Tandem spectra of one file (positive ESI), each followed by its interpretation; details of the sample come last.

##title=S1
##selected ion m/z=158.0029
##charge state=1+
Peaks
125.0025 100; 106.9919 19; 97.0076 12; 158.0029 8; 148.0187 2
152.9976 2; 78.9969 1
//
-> Not annotated. tR 49 s.

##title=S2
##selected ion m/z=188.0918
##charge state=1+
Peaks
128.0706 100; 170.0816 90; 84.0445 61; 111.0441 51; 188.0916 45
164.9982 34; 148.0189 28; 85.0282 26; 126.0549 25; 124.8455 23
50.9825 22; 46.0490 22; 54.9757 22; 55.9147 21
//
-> Peaks explained: 170.0816 C8H12NO3+, 128.0706 C6H10NO2+, 84.0445 C4H6NO+. Composition C8H14NO4+; not identified further. Estimated probability 0.99. tR 46 s.
Chance of each structure for C8H15NO5 [M+H-H2O]+: 2-(Acetylamino)-2,6-Dideoxy-Alpha-Galactopyranose, CC(=O)NC1C(O)OC(C)C(O)C1O 25%; not listed 75%

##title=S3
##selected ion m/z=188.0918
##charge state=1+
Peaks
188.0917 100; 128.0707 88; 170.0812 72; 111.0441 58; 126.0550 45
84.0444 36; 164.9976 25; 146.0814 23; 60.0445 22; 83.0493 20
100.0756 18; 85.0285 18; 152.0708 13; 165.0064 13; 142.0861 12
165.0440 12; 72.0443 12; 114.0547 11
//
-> Composition C8H14NO4+; not identified further. Likely class: Organooxygen compounds. Estimated probability 1.00. tR 40 s.

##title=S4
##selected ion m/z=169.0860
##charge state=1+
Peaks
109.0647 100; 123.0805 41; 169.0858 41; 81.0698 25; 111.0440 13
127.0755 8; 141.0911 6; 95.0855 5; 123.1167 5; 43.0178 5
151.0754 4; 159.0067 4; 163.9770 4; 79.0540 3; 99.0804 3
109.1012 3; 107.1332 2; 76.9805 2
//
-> Ion C9H13O3+, likely [M+H]+ of C9H12O3; structure open. Estimated probability 0.83. tR 47 s.
Chance of each structure for C9H12O3 [M+H]+: 3-methyl-2-(3-oxobutyl)-2H-furan-5-one, CC(=O)CCC1OC(=O)C=C1C 14%; 3,5-dimethyl-5-(2-oxopropyl)furan-2-one, CC(=O)CC1(C)C=C(C)C(=O)O1 14%; CC(=O)CCC1=C(C)COC1=O (in silico) 5%; not listed 67%

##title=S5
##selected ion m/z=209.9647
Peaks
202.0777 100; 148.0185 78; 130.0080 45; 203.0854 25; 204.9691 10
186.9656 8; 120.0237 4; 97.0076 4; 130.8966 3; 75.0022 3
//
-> Unknown. tR 46 s.

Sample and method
Listed for the study as a whole: Synechococcus, environmental samples
MS platform: Orbitrap Exploris 480
Sample: method: Pos mode, MS2, Orbitrap Exploris 480, C18; material: DOM extract with high algal extract (45 ug)
Data set: DOM Interlab Ring Trial LCMS - Lab 26
Keywords: LCMS, DOM, Algal, Interlab
